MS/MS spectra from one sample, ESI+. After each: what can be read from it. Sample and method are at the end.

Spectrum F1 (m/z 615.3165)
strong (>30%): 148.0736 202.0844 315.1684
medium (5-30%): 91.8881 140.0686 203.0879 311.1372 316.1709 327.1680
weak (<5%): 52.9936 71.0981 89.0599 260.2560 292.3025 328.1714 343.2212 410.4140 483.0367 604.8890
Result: Likely formula C33H44N4O6 ([M+Na]+, ion C33H44N4NaO6+). Likely class: Tetrapyrroles and derivatives. Eluted at 341 s.
Peak assignments: 140.0686 C5H11NNaO2+ | 148.0736 C7H11NNaO+ | 202.0844 C10H13NNaO2+ | 311.1372 C16H20N2NaO3+ | 343.2212 C15H32N2NaO5+
Structure candidates for C33H44N4O6 [M+Na]+, most likely first: 0.14 C=CC1=C(C)C(Cc2[nH]c(CC3=C(CCC(=O)O)C(C)C(=CC4NC(=O)C(C)C4CC)N3)c(CCC(=O)O)c2C)NC1=O | 0.86 something else

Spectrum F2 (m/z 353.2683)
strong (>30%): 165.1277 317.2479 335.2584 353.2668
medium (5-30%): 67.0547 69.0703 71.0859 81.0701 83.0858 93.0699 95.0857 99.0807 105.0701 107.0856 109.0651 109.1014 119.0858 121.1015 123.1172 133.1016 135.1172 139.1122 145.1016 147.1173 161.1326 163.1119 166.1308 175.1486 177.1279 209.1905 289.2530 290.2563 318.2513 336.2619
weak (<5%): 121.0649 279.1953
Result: Likely formula C21H36O4 ([M+H]+, ion C21H37O4+). Eluted at 343 s.
Peak assignments: 67.0547 C5H7+ | 69.0703 C5H9+ | 71.0859 C5H11+ | 81.0701 C6H9+ | 83.0858 C6H11+ | 93.0699 C7H9+ | 95.0857 C7H11+ | 99.0807 C6H11O+ | 105.0701 C8H9+ | 107.0856 C8H11+ | 109.0651 C7H9O+ | 109.1014 C8H13+ | 119.0858 C9H11+ | 121.0649 C8H9O+ | 121.1015 C9H13+ | 123.1172 C9H15+ | 133.1016 C10H13+ | 135.1172 C10H15+ | 139.1122 C9H15O+ | 145.1016 C11H13+ | 147.1173 C11H15+ | 161.1326 C12H17+ | 163.1119 C11H15O+ | 165.1277 C11H17O+ | 175.1486 C13H19+ | 177.1279 C12H17O+ | 209.1905 C14H25O+ | 279.1953 C17H27O3+ (loss of C4H10O) | 289.2530 C20H33O+ (loss of CH2O2 + H2O) | 317.2479 C21H33O2+ (loss of 2 H2O) | 335.2584 C21H35O3+ (loss of H2O) | 353.2668 C21H37O4+ precursor

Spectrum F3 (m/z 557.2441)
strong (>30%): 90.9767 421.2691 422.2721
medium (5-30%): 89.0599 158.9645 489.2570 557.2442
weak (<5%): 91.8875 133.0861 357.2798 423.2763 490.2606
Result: No annotation. Eluted at 343 s.

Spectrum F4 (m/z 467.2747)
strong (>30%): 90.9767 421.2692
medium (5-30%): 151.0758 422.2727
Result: No confident match or formula. Eluted at 345 s.

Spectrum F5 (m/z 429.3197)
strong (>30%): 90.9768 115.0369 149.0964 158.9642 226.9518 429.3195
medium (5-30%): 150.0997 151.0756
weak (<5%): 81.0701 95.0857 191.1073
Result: No confident match or formula. Eluted at 345 s.

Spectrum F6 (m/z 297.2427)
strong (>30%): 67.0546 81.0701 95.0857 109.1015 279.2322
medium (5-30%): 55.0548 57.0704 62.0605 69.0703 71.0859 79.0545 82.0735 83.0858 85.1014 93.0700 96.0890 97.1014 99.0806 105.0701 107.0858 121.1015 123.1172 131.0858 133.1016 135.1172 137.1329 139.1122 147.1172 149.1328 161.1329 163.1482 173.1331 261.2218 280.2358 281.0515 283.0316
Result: The ion is C18H33O3+. Eluted at 345 s.
Peak assignments: 55.0548 C4H7+ | 57.0704 C4H9+ | 67.0546 C5H7+ | 69.0703 C5H9+ | 71.0859 C5H11+ | 79.0545 C6H7+ | 81.0701 C6H9+ | 83.0858 C6H11+ | 85.1014 C6H13+ | 93.0700 C7H9+ | 95.0857 C7H11+ | 97.1014 C7H13+ | 99.0806 C6H11O+ | 105.0701 C8H9+ | 107.0858 C8H11+ | 109.1015 C8H13+ | 121.1015 C9H13+ | 123.1172 C9H15+ | 131.0858 C10H11+ | 133.1016 C10H13+ | 135.1172 C10H15+ | 137.1329 C10H17+ | 139.1122 C9H15O+ | 147.1172 C11H15+ | 149.1328 C11H17+ | 161.1329 C12H17+ | 163.1482 C12H19+ | 261.2218 C18H29O+ (loss of 2 H2O) | 279.2322 C18H31O2+ (loss of H2O)

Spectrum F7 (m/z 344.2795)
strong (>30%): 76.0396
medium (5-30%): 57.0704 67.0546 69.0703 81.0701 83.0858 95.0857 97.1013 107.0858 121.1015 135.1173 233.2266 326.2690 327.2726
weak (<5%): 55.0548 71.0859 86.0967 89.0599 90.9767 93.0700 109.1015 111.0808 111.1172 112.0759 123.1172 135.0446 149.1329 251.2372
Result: The ion is C19H38NO4+. Likely class: Carboxylic acids and derivatives. Eluted at 346 s.
Peak assignments: 57.0704 C4H9+ | 67.0546 C5H7+ | 69.0703 C5H9+ | 76.0396 C2H6NO2+ | 81.0701 C6H9+ | 83.0858 C6H11+ | 86.0967 C5H12N+ | 93.0700 C7H9+ | 95.0857 C7H11+ | 97.1013 C7H13+ | 107.0858 C8H11+ | 109.1015 C8H13+ | 121.1015 C9H13+ | 123.1172 C9H15+ | 135.1173 C10H15+ | 233.2266 C17H29+ | 326.2690 C19H36NO3+ (loss of H2O)

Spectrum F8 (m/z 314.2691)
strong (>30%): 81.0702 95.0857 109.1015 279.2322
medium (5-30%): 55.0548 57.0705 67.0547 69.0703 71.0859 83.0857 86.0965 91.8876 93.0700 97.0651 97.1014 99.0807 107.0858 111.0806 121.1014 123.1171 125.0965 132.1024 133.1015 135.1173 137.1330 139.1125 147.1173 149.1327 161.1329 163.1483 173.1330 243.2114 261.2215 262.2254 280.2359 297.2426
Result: The ion is C18H36NO3+. Eluted at 348 s.
Peak assignments: 55.0548 C4H7+ | 57.0705 C4H9+ | 67.0547 C5H7+ | 69.0703 C5H9+ | 71.0859 C5H11+ | 81.0702 C6H9+ | 83.0857 C6H11+ | 93.0700 C7H9+ | 95.0857 C7H11+ | 97.0651 C6H9O+ | 97.1014 C7H13+ | 99.0807 C6H11O+ | 107.0858 C8H11+ | 109.1015 C8H13+ | 111.0806 C7H11O+ | 121.1014 C9H13+ | 123.1171 C9H15+ | 125.0965 C8H13O+ | 133.1015 C10H13+ | 135.1173 C10H15+ | 137.1330 C10H17+ | 139.1125 C9H15O+ | 147.1173 C11H15+ | 149.1327 C11H17+ | 161.1329 C12H17+ | 163.1483 C12H19+ | 243.2114 C18H27+ (loss of H9NO3) | 261.2215 C18H29O+ (loss of 2 H2O + NH3) | 279.2322 C18H31O2+ (loss of H2O + NH3) | 297.2426 C18H33O3+ (loss of NH3)

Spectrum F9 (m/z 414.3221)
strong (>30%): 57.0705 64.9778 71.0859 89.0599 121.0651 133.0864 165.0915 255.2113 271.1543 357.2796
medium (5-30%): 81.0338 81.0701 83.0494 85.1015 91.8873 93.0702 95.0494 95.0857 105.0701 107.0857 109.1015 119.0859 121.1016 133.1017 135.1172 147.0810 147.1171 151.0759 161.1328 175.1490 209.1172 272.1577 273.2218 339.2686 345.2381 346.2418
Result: The ion is C23H44NO5+. Eluted at 350 s.
Peak assignments: 57.0705 C4H9+ | 71.0859 C5H11+ | 81.0338 C5H5O+ | 81.0701 C6H9+ | 83.0494 C5H7O+ | 85.1015 C6H13+ | 93.0702 C7H9+ | 95.0494 C6H7O+ | 95.0857 C7H11+ | 105.0701 C8H9+ | 107.0857 C8H11+ | 109.1015 C8H13+ | 119.0859 C9H11+ | 121.0651 C8H9O+ | 121.1016 C9H13+ | 133.1017 C10H13+ | 135.1172 C10H15+ | 147.0810 C10H11O+ | 147.1171 C11H15+ | 151.0759 C9H11O2+ | 161.1328 C12H17+ | 165.0915 C10H13O2+ | 175.1490 C13H19+ | 209.1172 C12H17O3+ | 271.1543 C14H23O5+
Structure candidates for C23H40O5 [M+NH4]+, most likely first: 0.14 nonoxynol 4, CCCCCCCCCc1ccc(OCCOCCOCCOCCO)cc1 | 0.86 something else

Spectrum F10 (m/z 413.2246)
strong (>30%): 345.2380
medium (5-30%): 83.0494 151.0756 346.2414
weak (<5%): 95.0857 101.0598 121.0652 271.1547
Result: Not annotated. Eluted at 353 s.

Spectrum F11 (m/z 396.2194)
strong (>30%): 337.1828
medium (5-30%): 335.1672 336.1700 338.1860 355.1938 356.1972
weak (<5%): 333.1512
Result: No annotation. Eluted at 354 s.

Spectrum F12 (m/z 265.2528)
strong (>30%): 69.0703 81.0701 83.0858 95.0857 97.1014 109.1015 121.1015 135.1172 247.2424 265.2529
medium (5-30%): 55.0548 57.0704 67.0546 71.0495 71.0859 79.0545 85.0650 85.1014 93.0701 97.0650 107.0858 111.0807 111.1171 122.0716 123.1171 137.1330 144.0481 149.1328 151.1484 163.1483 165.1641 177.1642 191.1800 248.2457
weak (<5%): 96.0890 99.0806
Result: The ion is C18H33O+. Likely class: Fatty Acyls. Eluted at 354 s.
Peak assignments: 55.0548 C4H7+ | 57.0704 C4H9+ | 67.0546 C5H7+ | 69.0703 C5H9+ | 71.0495 C4H7O+ | 71.0859 C5H11+ | 79.0545 C6H7+ | 81.0701 C6H9+ | 83.0858 C6H11+ | 85.0650 C5H9O+ | 85.1014 C6H13+ | 93.0701 C7H9+ | 95.0857 C7H11+ | 97.0650 C6H9O+ | 97.1014 C7H13+ | 99.0806 C6H11O+ | 107.0858 C8H11+ | 109.1015 C8H13+ | 111.0807 C7H11O+ | 111.1171 C8H15+ | 121.1015 C9H13+ | 123.1171 C9H15+ | 135.1172 C10H15+ | 137.1330 C10H17+ | 149.1328 C11H17+ | 151.1484 C11H19+ | 163.1483 C12H19+ | 165.1641 C12H21+ | 177.1642 C13H21+ (loss of C5H12O) | 191.1800 C14H23+ (loss of C4H10O) | 247.2424 C18H31+ (loss of H2O) | 265.2529 C18H33O+ precursor

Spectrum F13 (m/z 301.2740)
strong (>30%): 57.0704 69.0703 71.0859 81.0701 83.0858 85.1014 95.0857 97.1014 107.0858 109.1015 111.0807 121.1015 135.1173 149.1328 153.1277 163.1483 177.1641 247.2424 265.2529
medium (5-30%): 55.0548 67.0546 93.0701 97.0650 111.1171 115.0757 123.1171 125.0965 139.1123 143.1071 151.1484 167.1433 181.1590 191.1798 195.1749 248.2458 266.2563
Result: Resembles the [M+H]+ spectrum of 16-hydroxypalmitic acid (O=C(O)CCCCCCCCCCCCCCCO, m/z 273.2424); the precursor differs by +C2H4. Ion C18H37O3+, neutral C18H36O3. Reads as C2H4 more (chain two carbons longer, or two methyls). Eluted at 355 s.
Peak assignments: 55.0548 C4H7+ | 57.0704 C4H9+ | 67.0546 C5H7+ | 69.0703 C5H9+ | 71.0859 C5H11+ | 81.0701 C6H9+ | 83.0858 C6H11+ | 85.1014 C6H13+ | 93.0701 C7H9+ | 95.0857 C7H11+ | 97.0650 C6H9O+ | 97.1014 C7H13+ | 107.0858 C8H11+ | 109.1015 C8H13+ | 111.0807 C7H11O+ | 111.1171 C8H15+ | 115.0757 C6H11O2+ | 121.1015 C9H13+ | 123.1171 C9H15+ | 125.0965 C8H13O+ | 135.1173 C10H15+ | 139.1123 C9H15O+ | 143.1071 C8H15O2+ | 149.1328 C11H17+ | 151.1484 C11H19+ | 153.1277 C10H17O+ | 163.1483 C12H19+ | 247.2424 C18H31+ (loss of 3 H2O) | 265.2529 C18H33O+ (loss of 2 H2O)

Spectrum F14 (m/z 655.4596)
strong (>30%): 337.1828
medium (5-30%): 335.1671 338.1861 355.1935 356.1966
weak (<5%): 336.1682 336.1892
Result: Unknown. Eluted at 356 s.

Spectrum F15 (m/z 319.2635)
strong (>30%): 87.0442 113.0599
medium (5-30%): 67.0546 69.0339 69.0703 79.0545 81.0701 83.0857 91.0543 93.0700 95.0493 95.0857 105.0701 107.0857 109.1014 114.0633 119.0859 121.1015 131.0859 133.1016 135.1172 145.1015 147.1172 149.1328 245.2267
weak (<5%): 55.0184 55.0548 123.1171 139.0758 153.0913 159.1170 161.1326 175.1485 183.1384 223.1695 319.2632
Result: The ion is C21H35O2+. Eluted at 359 s.
Peak assignments: 55.0184 C3H3O+ | 55.0548 C4H7+ | 67.0546 C5H7+ | 69.0339 C4H5O+ | 69.0703 C5H9+ | 79.0545 C6H7+ | 81.0701 C6H9+ | 83.0857 C6H11+ | 87.0442 C4H7O2+ | 91.0543 C7H7+ | 93.0700 C7H9+ | 95.0493 C6H7O+ | 95.0857 C7H11+ | 105.0701 C8H9+ | 107.0857 C8H11+ | 109.1014 C8H13+ | 113.0599 C6H9O2+ | 119.0859 C9H11+ | 121.1015 C9H13+ | 131.0859 C10H11+ | 133.1016 C10H13+ | 135.1172 C10H15+ | 139.0758 C8H11O2+ | 145.1015 C11H13+ | 147.1172 C11H15+ | 149.1328 C11H17+ | 153.0913 C9H13O2+ | 159.1170 C12H15+ | 161.1326 C12H17+ | 223.1695 C14H23O2+ (loss of C7H12) | 245.2267 C18H29+ (loss of C3H6O2) | 319.2632 C21H35O2+ precursor

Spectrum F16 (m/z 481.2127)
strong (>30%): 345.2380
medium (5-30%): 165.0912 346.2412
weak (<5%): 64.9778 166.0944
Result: Unknown. Eluted at 360 s.

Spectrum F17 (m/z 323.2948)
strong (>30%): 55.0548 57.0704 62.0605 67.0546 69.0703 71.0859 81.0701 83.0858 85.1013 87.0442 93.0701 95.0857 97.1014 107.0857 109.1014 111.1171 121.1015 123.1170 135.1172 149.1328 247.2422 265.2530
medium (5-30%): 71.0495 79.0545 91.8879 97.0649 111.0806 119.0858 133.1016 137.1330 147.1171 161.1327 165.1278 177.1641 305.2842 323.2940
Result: The ion is C21H39O2+. Eluted at 360 s.
Peak assignments: 55.0548 C4H7+ | 57.0704 C4H9+ | 67.0546 C5H7+ | 69.0703 C5H9+ | 71.0495 C4H7O+ | 71.0859 C5H11+ | 79.0545 C6H7+ | 81.0701 C6H9+ | 83.0858 C6H11+ | 85.1013 C6H13+ | 87.0442 C4H7O2+ | 93.0701 C7H9+ | 95.0857 C7H11+ | 97.0649 C6H9O+ | 97.1014 C7H13+ | 107.0857 C8H11+ | 109.1014 C8H13+ | 111.0806 C7H11O+ | 111.1171 C8H15+ | 119.0858 C9H11+ | 121.1015 C9H13+ | 123.1170 C9H15+ | 133.1016 C10H13+ | 135.1172 C10H15+ | 137.1330 C10H17+ | 147.1171 C11H15+ | 149.1328 C11H17+ | 161.1327 C12H17+ | 165.1278 C11H17O+ | 177.1641 C13H21+ | 247.2422 C18H31+ (loss of C3H8O2) | 265.2530 C18H33O+ (loss of C3H6O) | 305.2842 C21H37O+ (loss of H2O) | 323.2940 C21H39O2+ precursor

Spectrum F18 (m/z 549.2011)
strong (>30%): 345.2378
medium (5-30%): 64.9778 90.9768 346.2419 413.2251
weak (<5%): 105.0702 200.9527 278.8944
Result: No annotation. Eluted at 360 s.

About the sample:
Sample origin: Homo sapiens
Instrument: Q Exactive
Extract: methanol-water (1:1)
Material: feces
Material form: aqueous
Treatment: omnivore diet
Method: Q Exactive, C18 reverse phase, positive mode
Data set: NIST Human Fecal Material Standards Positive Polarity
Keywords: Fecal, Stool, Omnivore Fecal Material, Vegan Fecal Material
